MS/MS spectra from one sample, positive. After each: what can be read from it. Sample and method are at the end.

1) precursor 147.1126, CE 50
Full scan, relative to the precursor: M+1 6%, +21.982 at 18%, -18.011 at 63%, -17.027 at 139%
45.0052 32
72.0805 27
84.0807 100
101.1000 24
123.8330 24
The ion is C6H15N2O2+. Class: Carboxylic acids and derivatives. Estimated probability 1.00. Eluted at 699 s.
Assigned peaks: m/z 72.0805 C4H10N+; m/z 84.0807 C5H10N+

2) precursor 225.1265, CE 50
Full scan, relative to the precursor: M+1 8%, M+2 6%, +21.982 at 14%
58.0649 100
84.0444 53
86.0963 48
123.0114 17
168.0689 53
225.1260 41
The ion is C8H21N2O3S+. Class: Organic sulfonic acids and derivatives. Estimated probability 1.00. Eluted at 699 s.
Assigned peaks: m/z 58.0649 C3H8N+; m/z 84.0444 C4H6NO+; m/z 86.0963 C5H12N+; m/z 123.0114 C3H7O3S+; m/z 168.0689 C5H14NO3S+; m/z 225.1260 C8H21N2O3S+ precursor

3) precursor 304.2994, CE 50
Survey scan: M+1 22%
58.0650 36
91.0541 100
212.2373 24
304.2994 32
[M]+ of C21H38N: Benzododecinium, CCCCCCCCCCCC[N+](C)(C)Cc1ccccc1, or an isomer much like it. Class: Benzene and substituted derivatives. Estimated probability 0.97. Eluted at 700 s.
Assigned peaks: m/z 58.0650 C3H8N+; m/z 91.0541 C7H7+; m/z 212.2373 C14H30N+; m/z 304.2994 C21H38N+ precursor
Candidates for C21H38N [M]+, with the chance of each: Benzododecinium, CCCCCCCCCCCC[N+](C)(C)Cc1ccccc1 (0.97); something else (0.03)

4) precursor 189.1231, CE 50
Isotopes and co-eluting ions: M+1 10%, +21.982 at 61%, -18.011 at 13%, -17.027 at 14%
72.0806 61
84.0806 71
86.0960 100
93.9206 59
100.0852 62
The ion is C8H17N2O3+. Class: Carboxylic acids and derivatives. Estimated probability 1.00. Eluted at 698 s.
Assigned peaks: m/z 72.0806 C4H10N+; m/z 84.0806 C5H10N+; m/z 86.0960 C5H12N+

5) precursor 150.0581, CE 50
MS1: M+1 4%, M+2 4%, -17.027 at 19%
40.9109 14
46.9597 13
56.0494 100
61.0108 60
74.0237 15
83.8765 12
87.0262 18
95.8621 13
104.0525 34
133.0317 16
[M+H]+ of Methionine (C5H11NO2S); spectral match. CSCCC(N)C(=O)O. Compound class: Organic acids and derivatives / Carboxylic acids and derivatives. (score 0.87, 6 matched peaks). Eluted at 697 s.
Assigned peaks: m/z 56.0494 C3H6N+; m/z 61.0108 C2H5S+; m/z 74.0237 C2H4NO2+; m/z 87.0262 C4H7S+; m/z 104.0525 C4H10NS+; m/z 133.0317 C5H9O2S+

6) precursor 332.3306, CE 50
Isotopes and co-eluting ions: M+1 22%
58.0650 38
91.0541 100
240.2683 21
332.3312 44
The ion is C23H42N+. Class: Benzene and substituted derivatives. Estimated probability 1.00. Eluted at 694 s.
Assigned peaks: m/z 58.0650 C3H8N+; m/z 91.0541 C7H7+; m/z 240.2683 C16H34N+; m/z 332.3312 C23H42N+ precursor

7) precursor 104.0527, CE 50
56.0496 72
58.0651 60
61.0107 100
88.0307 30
The ion is C4H10NS+. May be an in-source fragment. Estimated probability 1.00. Eluted at 693 s.
Assigned peaks: m/z 56.0496 C3H6N+; m/z 58.0651 C3H8N+; m/z 61.0107 C2H5S+

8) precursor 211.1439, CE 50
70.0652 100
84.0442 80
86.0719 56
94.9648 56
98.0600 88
The ion is C11H19N2O2+. Class: Carboxylic acids and derivatives. Estimated probability 1.00. Eluted at 698 s.
Assigned peaks: m/z 70.0652 C4H8N+; m/z 84.0442 C4H6NO+; m/z 98.0600 C5H8NO+
Candidates for C11H18N2O2 [M+H]+, with the chance of each: Cyclo(proline-leucine), CC(C)CC1NC(=O)C2CCCN2C1=O (0.26); something else (0.74)

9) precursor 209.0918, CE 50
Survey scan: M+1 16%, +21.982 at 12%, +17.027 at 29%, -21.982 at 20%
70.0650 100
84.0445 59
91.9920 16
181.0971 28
The ion is C10H13N2O3+. Class: Carboxylic acids and derivatives. Estimated probability 1.00. Eluted at 694 s.
Assigned peaks: m/z 70.0650 C4H8N+; m/z 84.0445 C4H6NO+; m/z 181.0971 C9H13N2O2+
Candidates, with the chance of each: 1,7-diazatricyclo[7.3.0.03,7]dodecane-2,6,8-trione, O=C1C2CCC(=O)N2C(=O)C2CCCN12 as [M+H]+ (0.21); Cyclo(Pro-Glu), O=C(O)CCC1NC(=O)C2CCCN2C1=O as [M+H-H2O]+ (0.10); PyroGlu-Pro, O=C1CCC(C(=O)N2CCCC2C(=O)O)N1 as [M+H-H2O]+ (0.06); something else (0.63)

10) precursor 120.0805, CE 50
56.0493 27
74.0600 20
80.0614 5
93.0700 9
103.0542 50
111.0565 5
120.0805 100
The ion is C8H10N+. May be an in-source fragment. Estimated probability 1.00. Eluted at 700 s.
Assigned peaks: m/z 56.0493 C3H6N+; m/z 93.0700 C7H9+; m/z 103.0542 C8H7+; m/z 120.0805 C8H10N+ precursor

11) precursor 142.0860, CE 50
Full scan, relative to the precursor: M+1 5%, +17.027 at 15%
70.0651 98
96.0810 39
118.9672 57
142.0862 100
The ion is C7H12NO2+. Estimated probability 1.00. Eluted at 699 s.
Assigned peaks: m/z 70.0651 C4H8N+; m/z 96.0810 C6H10N+; m/z 142.0862 C7H12NO2+ precursor

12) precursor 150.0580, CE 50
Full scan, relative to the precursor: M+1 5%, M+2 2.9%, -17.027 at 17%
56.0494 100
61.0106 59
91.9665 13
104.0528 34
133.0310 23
Best structure, with high confidence: Methionine, CSCCC(N)C(=O)O (C5H11NO2S, [M+H]+). Class: Carboxylic acids and derivatives. Estimated probability 0.90. Eluted at 702 s.
Assigned peaks: m/z 56.0494 C3H6N+; m/z 61.0106 C2H5S+; m/z 104.0528 C4H10NS+; m/z 133.0310 C5H9O2S+
Candidates for C5H11NO2S [M+H]+, with the chance of each: Methionine, CSCCC(N)C(=O)O (0.90); something else (0.10)

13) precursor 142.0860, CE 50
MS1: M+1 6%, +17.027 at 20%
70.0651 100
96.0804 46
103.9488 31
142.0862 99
The ion is C7H12NO2+. Estimated probability 0.99. Eluted at 694 s.
Assigned peaks: m/z 70.0651 C4H8N+; m/z 96.0804 C6H10N+; m/z 142.0862 C7H12NO2+ precursor

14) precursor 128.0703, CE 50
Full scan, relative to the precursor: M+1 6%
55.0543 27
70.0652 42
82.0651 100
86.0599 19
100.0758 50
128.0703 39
Ion C6H10NO2+, likely [M+H]+ of C6H9NO2; structure open. Estimated probability 0.74. Eluted at 702 s.
Assigned peaks: m/z 55.0543 C4H7+; m/z 70.0652 C4H8N+; m/z 82.0651 C5H8N+; m/z 86.0599 C4H8NO+; m/z 100.0758 C5H10NO+; m/z 128.0703 C6H10NO2+ precursor

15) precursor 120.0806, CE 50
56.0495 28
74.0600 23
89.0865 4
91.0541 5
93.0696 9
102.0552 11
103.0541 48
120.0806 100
The ion is C8H10N+. May be an in-source fragment. Estimated probability 1.00. Eluted at 696 s.
Assigned peaks: m/z 56.0495 C3H6N+; m/z 91.0541 C7H7+; m/z 93.0696 C7H9+; m/z 103.0541 C8H7+; m/z 120.0806 C8H10N+ precursor

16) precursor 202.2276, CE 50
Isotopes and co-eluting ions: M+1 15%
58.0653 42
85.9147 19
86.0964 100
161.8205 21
The ion is C11H28N3+. Class: Organonitrogen compounds. Estimated probability 0.90. Eluted at 697 s.
Assigned peaks: m/z 58.0653 C3H8N+; m/z 86.0964 C5H12N+
Candidates for C11H27N3 [M+H]+, with the chance of each: 2,6,10-Trimethyl-2,6,10-triazaundecane, CN(C)CCCN(C)CCCN(C)C (0.35); something else (0.65)

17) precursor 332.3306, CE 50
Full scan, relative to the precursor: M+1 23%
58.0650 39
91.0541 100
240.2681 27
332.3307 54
The ion is C23H42N+. Class: Benzene and substituted derivatives. Estimated probability 1.00. Eluted at 703 s.
Assigned peaks: m/z 58.0650 C3H8N+; m/z 91.0541 C7H7+; m/z 240.2681 C16H34N+; m/z 332.3307 C23H42N+ precursor

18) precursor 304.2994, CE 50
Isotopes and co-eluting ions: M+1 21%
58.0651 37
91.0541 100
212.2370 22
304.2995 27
[M]+ of C21H38N: Benzododecinium, CCCCCCCCCCCC[N+](C)(C)Cc1ccccc1, or an isomer much like it. Class: Benzene and substituted derivatives. Estimated probability 0.97. Eluted at 695 s.
Assigned peaks: m/z 58.0651 C3H8N+; m/z 91.0541 C7H7+; m/z 212.2370 C14H30N+; m/z 304.2995 C21H38N+ precursor
Candidates for C21H38N [M]+, with the chance of each: Benzododecinium, CCCCCCCCCCCC[N+](C)(C)Cc1ccccc1 (0.97); something else (0.03)

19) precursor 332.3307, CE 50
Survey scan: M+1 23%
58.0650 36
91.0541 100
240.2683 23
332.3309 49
The ion is C23H42N+. Class: Benzene and substituted derivatives. Estimated probability 1.00. Eluted at 698 s.
Assigned peaks: m/z 58.0650 C3H8N+; m/z 91.0541 C7H7+; m/z 240.2683 C16H34N+; m/z 332.3309 C23H42N+ precursor

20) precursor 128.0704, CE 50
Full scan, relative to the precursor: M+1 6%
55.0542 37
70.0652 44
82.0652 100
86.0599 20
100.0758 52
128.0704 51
Ion C6H10NO2+, likely [M+H]+ of C6H9NO2; structure open. Estimated probability 0.74. Eluted at 693 s.
Assigned peaks: m/z 55.0542 C4H7+; m/z 70.0652 C4H8N+; m/z 82.0652 C5H8N+; m/z 86.0599 C4H8NO+; m/z 100.0758 C5H10NO+; m/z 128.0704 C6H10NO2+ precursor

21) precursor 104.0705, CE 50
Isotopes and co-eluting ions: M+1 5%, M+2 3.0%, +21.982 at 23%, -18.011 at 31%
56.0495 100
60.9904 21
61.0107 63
The ion is C4H10NO2+. Estimated probability 0.99. Eluted at 696 s.
Assigned peaks: m/z 56.0495 C3H6N+

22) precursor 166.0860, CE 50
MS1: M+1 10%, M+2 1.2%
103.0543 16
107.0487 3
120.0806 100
Best structure, with high confidence: Phenylalanine, NC(Cc1ccccc1)C(=O)O (C9H11NO2, [M+H]+). Class: Carboxylic acids and derivatives. Estimated probability 0.94. Eluted at 701 s.
Assigned peaks: m/z 103.0543 C8H7+; m/z 120.0806 C8H10N+ phenylalanine immonium
Candidates for C9H11NO2 [M+H]+, with the chance of each: Phenylalanine, NC(Cc1ccccc1)C(=O)O (0.94); something else (0.06)

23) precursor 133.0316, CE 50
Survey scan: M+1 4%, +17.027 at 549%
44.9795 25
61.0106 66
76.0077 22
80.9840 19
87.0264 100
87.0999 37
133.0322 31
The ion is C5H9O2S+. Estimated probability 1.00. Eluted at 693 s.
Assigned peaks: m/z 44.9795 CHS+; m/z 61.0106 C2H5S+; m/z 87.0264 C4H7S+; m/z 133.0322 C5H9O2S+ precursor
Candidates for C5H8O2S [M+H]+, with the chance of each: 3-methylsulfanyloxolan-2-one, CSC1CCOC1=O (0.18); something else (0.82)

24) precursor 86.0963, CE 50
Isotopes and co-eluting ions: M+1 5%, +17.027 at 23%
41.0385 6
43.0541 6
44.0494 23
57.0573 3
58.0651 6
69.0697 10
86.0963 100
The ion is C5H12N+. May be an in-source fragment. Estimated probability 1.00. Eluted at 694 s.
Assigned peaks: m/z 41.0385 C3H5+; m/z 43.0541 C3H7+; m/z 44.0494 C2H6N+; m/z 58.0651 C3H8N+; m/z 69.0697 C5H9+; m/z 86.0963 C5H12N+ precursor

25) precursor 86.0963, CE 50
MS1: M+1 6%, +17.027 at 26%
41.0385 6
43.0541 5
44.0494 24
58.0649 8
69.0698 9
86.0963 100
The ion is C5H12N+. May be an in-source fragment. Estimated probability 1.00. Eluted at 699 s.
Assigned peaks: m/z 41.0385 C3H5+; m/z 43.0541 C3H7+; m/z 44.0494 C2H6N+; m/z 58.0649 C3H8N+; m/z 69.0698 C5H9+; m/z 86.0963 C5H12N+ precursor

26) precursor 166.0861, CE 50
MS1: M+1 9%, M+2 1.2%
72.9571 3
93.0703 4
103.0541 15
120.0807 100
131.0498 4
[M+H]+, C9H11NO2, NC(Cc1ccccc1)C(=O)O, Phenylalanine [level 2]. Belongs to Organic acids and derivatives > Carboxylic acids and derivatives. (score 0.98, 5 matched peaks). Eluted at 696 s.
Assigned peaks: m/z 93.0703 C7H9+; m/z 103.0541 C8H7+; m/z 120.0807 C8H10N+; m/z 131.0498 C9H7O+

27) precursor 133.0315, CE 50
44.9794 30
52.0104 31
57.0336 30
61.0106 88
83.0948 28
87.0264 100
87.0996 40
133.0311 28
The ion is C5H9O2S+. Estimated probability 1.00. Eluted at 702 s.
Assigned peaks: m/z 44.9794 CHS+; m/z 57.0336 C3H5O+; m/z 61.0106 C2H5S+; m/z 87.0264 C4H7S+; m/z 133.0311 C5H9O2S+ precursor
Candidates for C5H8O2S [M+H]+, with the chance of each: 3-methylsulfanyloxolan-2-one, CSC1CCOC1=O (0.18); something else (0.82)

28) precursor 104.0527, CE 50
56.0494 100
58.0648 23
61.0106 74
The ion is C4H10NS+. May be an in-source fragment. Estimated probability 1.00. Eluted at 699 s.
Assigned peaks: m/z 56.0494 C3H6N+; m/z 58.0648 C3H8N+; m/z 61.0106 C2H5S+

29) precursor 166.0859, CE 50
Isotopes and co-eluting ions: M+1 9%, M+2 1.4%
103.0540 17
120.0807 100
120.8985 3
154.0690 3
Ion C9H12NO2+, likely [M+H]+ of C9H11NO2; structure open. Estimated probability 0.91. Eluted at 692 s.
Assigned peaks: m/z 103.0540 C8H7+; m/z 120.0807 C8H10N+
Candidates for C9H11NO2 [M+H]+, with the chance of each: Phenylalanine, NC(Cc1ccccc1)C(=O)O (0.26); Atrolactamide, CC(O)(C(N)=O)c1ccccc1 (0.03); something else (0.71)

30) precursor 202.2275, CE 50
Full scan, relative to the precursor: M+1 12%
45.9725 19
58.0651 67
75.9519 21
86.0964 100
The ion is C11H28N3+. Estimated probability 0.97. Eluted at 701 s.
Assigned peaks: m/z 58.0651 C3H8N+; m/z 86.0964 C5H12N+
Candidates for C11H27N3 [M+H]+, with the chance of each: 2,6,10-Trimethyl-2,6,10-triazaundecane, CN(C)CCCN(C)CCCN(C)C (0.34); N-ethyl-n-[3-(propylamino)propyl]propane-1,3-diamine, CCCNCCCNCCCNCC (0.05); something else (0.61)

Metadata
Instrument: Thermo Orbitrap Exploris 240
Sample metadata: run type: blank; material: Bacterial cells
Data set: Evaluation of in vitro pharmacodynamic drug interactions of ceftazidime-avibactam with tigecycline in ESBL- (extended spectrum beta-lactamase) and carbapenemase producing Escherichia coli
